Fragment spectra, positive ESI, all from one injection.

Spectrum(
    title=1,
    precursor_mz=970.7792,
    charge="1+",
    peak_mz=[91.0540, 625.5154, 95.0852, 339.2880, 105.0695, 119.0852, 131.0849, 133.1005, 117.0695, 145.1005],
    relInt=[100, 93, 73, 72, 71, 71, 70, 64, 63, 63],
    label=["C7H7+", "C41H69O4+", "C7H11+", "C21H39O3+", "C8H9+", "C9H11+", "C10H11+", "C10H13+", "C9H9+", "C11H13+"]
)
[M+NH4]+ of TG 60:11, C63H100O6 (rule-based lipid annotation). It comes off at 4099 s.

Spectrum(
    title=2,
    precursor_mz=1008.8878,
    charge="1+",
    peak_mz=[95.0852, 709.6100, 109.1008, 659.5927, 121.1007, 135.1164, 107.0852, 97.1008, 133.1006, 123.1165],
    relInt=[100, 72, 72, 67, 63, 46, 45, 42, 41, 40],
    label=["C7H11+", "C47H81O4+", "C8H13+", "C43H79O4+", "C9H13+", "C10H15+", "C8H11+", "C7H13+", "C10H13+", "C9H15+"]
)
Level 3: TG 62:6 | C65H114O6 | [M+NH4]+. Sum composition; the individual chains are not resolved. It comes off at 4310 s.

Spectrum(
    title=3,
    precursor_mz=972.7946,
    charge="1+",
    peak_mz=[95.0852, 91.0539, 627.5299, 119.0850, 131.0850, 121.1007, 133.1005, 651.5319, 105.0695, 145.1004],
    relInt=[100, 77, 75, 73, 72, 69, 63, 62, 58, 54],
    label=["C7H11+", "C7H7+", "C41H71O4+", "C9H11+", "C10H11+", "C9H13+", "C10H13+", "C43H71O4+", "C8H9+", "C11H13+"]
)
Lipid: TG 60:10 (C63H102O6, [M+NH4]+). It comes off at 4127 s.

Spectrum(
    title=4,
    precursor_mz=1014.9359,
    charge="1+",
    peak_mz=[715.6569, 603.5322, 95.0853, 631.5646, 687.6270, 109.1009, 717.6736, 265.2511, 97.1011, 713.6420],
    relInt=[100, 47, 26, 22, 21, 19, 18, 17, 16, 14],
    label=["C47H87O4+", "C39H71O4+", "C7H11+", "C41H75O4+", "C45H83O4+", "C8H13+", "C47H89O4+", "C18H33O+", "C7H13+", "C47H85O4+"]
)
Lipid: TG 62:3 (C65H120O6, [M+NH4]+). It comes off at 4399 s.

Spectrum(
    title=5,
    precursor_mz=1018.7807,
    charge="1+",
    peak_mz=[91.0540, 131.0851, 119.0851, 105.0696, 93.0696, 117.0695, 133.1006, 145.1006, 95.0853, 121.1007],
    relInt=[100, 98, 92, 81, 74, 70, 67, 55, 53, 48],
    label=["C7H7+", "C10H11+", "C9H11+", "C8H9+", "C7H9+", "C9H9+", "C10H13+", "C11H13+", "C7H11+", "C9H13+"]
)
C67H104NO6+; most likely C67H100O6 as [M+NH4]+. No structure assigned. It comes off at 4034 s.

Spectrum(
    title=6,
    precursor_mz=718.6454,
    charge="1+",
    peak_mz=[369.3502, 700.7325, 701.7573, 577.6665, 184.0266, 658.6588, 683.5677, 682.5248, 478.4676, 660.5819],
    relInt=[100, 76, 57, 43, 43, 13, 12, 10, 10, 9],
    label=["C27H45+", "", "", "", "", "", "", "", "", ""]
)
cholesteryl ester; CE 22:4; C49H80O2; [M+NH4]+. It comes off at 4338 s.

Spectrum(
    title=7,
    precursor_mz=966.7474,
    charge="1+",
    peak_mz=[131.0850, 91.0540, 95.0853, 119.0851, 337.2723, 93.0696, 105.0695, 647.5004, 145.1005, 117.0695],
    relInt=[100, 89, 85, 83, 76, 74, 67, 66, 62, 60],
    label=["C10H11+", "C7H7+", "C7H11+", "C9H11+", "C21H37O3+", "C7H9+", "C8H9+", "C43H67O4+", "C11H13+", "C9H9+"]
)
C63H100NO6+; most likely C63H96O6 as [M+NH4]+. No structure assigned. It comes off at 3987 s.

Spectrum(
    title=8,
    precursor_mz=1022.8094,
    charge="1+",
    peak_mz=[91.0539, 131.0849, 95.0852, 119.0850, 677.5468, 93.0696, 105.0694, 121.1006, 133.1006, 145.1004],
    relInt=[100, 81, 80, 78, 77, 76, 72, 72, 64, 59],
    label=["C7H7+", "C10H11+", "C7H11+", "C9H11+", "C45H73O4+", "C7H9+", "C8H9+", "C9H13+", "C10H13+", "C11H13+"]
)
Ion formula probably C67H108NO6+. It comes off at 4113 s.

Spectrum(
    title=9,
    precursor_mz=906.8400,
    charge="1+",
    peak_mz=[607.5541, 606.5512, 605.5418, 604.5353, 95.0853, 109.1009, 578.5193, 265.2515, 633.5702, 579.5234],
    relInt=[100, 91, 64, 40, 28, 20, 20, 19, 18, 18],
    label=["", "", "", "", "C7H11+", "C8H13+", "", "C18H33O+", "", ""]
)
Precursor ion composition C57H112NO6+; no structure assigned. It comes off at 4275 s.

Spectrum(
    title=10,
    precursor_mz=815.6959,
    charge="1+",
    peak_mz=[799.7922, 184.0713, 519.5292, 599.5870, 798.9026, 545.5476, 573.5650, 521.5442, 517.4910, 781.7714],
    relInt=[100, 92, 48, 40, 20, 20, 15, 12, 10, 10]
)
Fragments are those of a sphingomyelin. Mass fits SM 42:1;O2, C47H95N2O6P, as [M+H]+. Only the total of carbons and double bonds is known. It comes off at 4015 s.

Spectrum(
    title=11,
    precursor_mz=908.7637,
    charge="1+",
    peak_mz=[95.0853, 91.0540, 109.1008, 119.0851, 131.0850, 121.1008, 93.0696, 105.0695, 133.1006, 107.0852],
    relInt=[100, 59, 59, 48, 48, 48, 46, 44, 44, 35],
    label=["C7H11+", "C7H7+", "C8H13+", "C9H11+", "C10H11+", "C9H13+", "C7H9+", "C8H9+", "C10H13+", "C8H11+"]
)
C58H102NO6+; most likely C58H98O6 as [M+NH4]+. No structure assigned. Class: Glycerolipids. It comes off at 4109 s.

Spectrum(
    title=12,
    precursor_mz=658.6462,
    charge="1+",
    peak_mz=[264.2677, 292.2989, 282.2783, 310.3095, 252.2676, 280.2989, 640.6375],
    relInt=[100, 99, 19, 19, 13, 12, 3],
    label=["C18H34N+", "C20H38N+", "C18H36NO+", "C20H40NO+", "C17H34N+", "C19H38N+", ""]
)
Lipid: Cer 44:2;O2 (C44H85NO3, [M+H-H2O]+). It comes off at 3848 s.

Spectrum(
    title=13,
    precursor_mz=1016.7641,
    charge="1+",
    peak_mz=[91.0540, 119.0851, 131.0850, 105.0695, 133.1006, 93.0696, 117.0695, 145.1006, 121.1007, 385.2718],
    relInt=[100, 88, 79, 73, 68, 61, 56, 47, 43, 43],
    label=["C7H7+", "C9H11+", "C10H11+", "C8H9+", "C10H13+", "C7H9+", "C9H9+", "C11H13+", "C9H13+", "C25H37O3+"]
)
C67H102NO6+; most likely C67H98O6 as [M+NH4]+. No structure assigned. It comes off at 4003 s.

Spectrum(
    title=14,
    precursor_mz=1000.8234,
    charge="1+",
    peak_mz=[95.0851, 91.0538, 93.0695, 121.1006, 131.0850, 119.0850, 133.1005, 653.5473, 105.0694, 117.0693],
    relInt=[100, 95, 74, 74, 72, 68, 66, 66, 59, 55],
    label=["C7H11+", "C7H7+", "C7H9+", "C9H13+", "C10H11+", "C9H11+", "C10H13+", "C43H73O4+", "C8H9+", "C9H9+"]
)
triacylglycerol; TG 62:10; C65H106O6; [M+NH4]+. It comes off at 4176 s.

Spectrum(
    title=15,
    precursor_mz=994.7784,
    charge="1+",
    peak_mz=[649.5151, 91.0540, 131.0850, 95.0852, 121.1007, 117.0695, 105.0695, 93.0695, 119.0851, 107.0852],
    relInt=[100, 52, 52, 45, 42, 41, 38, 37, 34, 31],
    label=["C43H69O4+", "C7H7+", "C10H11+", "C7H11+", "C9H13+", "C9H9+", "C8H9+", "C7H9+", "C9H11+", "C8H11+"]
)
Lipid: TG 62:13 (C65H100O6, [M+NH4]+). It comes off at 4079 s.

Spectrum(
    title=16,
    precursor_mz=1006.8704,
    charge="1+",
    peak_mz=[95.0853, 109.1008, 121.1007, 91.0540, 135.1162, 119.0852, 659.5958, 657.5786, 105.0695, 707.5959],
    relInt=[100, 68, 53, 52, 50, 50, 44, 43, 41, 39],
    label=["C7H11+", "C8H13+", "C9H13+", "C7H7+", "C10H15+", "C9H11+", "C43H79O4+", "C43H77O4+", "C8H9+", "C47H79O4+"]
)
Lipid: TG 62:7 (C65H112O6, [M+NH4]+). It comes off at 4281 s.

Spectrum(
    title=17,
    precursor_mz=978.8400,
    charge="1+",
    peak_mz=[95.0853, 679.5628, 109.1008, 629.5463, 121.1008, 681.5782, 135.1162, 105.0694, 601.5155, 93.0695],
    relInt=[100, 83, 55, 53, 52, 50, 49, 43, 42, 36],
    label=["C7H11+", "C45H75O4+", "C8H13+", "C41H73O4+", "C9H13+", "C45H77O4+", "C10H15+", "C8H9+", "C39H69O4+", "C7H9+"]
)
triacylglycerol; TG 60:7; C63H108O6; [M+NH4]+. It comes off at 4226 s.

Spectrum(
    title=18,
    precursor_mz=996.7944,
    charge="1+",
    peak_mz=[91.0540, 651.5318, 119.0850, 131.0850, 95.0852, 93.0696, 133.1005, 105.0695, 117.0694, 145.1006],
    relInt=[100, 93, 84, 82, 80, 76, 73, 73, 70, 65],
    label=["C7H7+", "C43H71O4+", "C9H11+", "C10H11+", "C7H11+", "C7H9+", "C10H13+", "C8H9+", "C9H9+", "C11H13+"]
)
[M+NH4]+ of TG 62:12, C65H102O6 (rule-based lipid annotation). It comes off at 4105 s.

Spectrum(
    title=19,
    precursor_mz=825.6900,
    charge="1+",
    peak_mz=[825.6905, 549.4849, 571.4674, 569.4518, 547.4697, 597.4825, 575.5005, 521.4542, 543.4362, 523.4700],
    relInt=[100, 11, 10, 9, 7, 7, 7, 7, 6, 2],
    label=["C51H94NaO6+ (precursor)", "", "", "C35H62NaO4+", "", "C37H66NaO4+", "", "", "C33H60NaO4+", ""]
)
C51H94NaO6+; most likely C51H94O6 as [M+Na]+. No structure assigned. It comes off at 4128 s.

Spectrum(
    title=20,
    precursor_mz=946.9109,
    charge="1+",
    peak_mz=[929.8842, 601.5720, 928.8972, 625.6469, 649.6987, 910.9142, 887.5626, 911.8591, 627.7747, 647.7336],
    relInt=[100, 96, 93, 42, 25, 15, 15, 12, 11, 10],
    label=["C61H117O5+", "C37H77O5+", "", "C41H85O3+", "", "", "", "", "", ""]
)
Composition C61H120NO5+; not identified further. It comes off at 4433 s.

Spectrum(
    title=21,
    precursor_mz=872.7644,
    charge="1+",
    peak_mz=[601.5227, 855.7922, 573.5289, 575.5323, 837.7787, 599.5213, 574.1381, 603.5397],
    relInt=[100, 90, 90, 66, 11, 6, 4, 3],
    label=["", "", "", "", "", "C36H71O6+", "", ""]
)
Composition C55H102NO6+; not identified further. Class: Glycerolipids. It comes off at 4138 s.

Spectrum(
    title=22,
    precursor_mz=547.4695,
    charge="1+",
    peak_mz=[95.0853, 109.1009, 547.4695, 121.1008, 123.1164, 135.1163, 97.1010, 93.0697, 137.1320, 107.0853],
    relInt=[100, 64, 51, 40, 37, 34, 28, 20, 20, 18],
    label=["C7H11+", "C8H13+", "C35H63O4+ (precursor)", "C9H13+", "C9H15+", "C10H15+", "C7H13+", "C7H9+", "C10H17+", "C8H11+"]
)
Composition C35H63O4+; not identified further. Class: Glycerolipids. It comes off at 4136 s.

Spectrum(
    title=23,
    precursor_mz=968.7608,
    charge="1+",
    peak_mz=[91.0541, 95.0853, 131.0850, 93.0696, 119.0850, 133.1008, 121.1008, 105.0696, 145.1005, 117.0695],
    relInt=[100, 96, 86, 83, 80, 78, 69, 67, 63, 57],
    label=["C7H7+", "C7H11+", "C10H11+", "C7H9+", "C9H11+", "C10H13+", "C9H13+", "C8H9+", "C11H13+", "C9H9+"]
)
Composition C63H102NO6+; not identified further. Class: Glycerolipids. It comes off at 4025 s.

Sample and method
Species: Mus musculus
Acquired on: LTQ Orbitrap Velos
Preparation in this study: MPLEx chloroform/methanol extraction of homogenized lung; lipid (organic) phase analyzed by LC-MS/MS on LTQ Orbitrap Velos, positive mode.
Sample metadata: material: lung; time: 4 days; method: lipidomics LC-MS/MS positive mode, LTQ Orbitrap Velos
Data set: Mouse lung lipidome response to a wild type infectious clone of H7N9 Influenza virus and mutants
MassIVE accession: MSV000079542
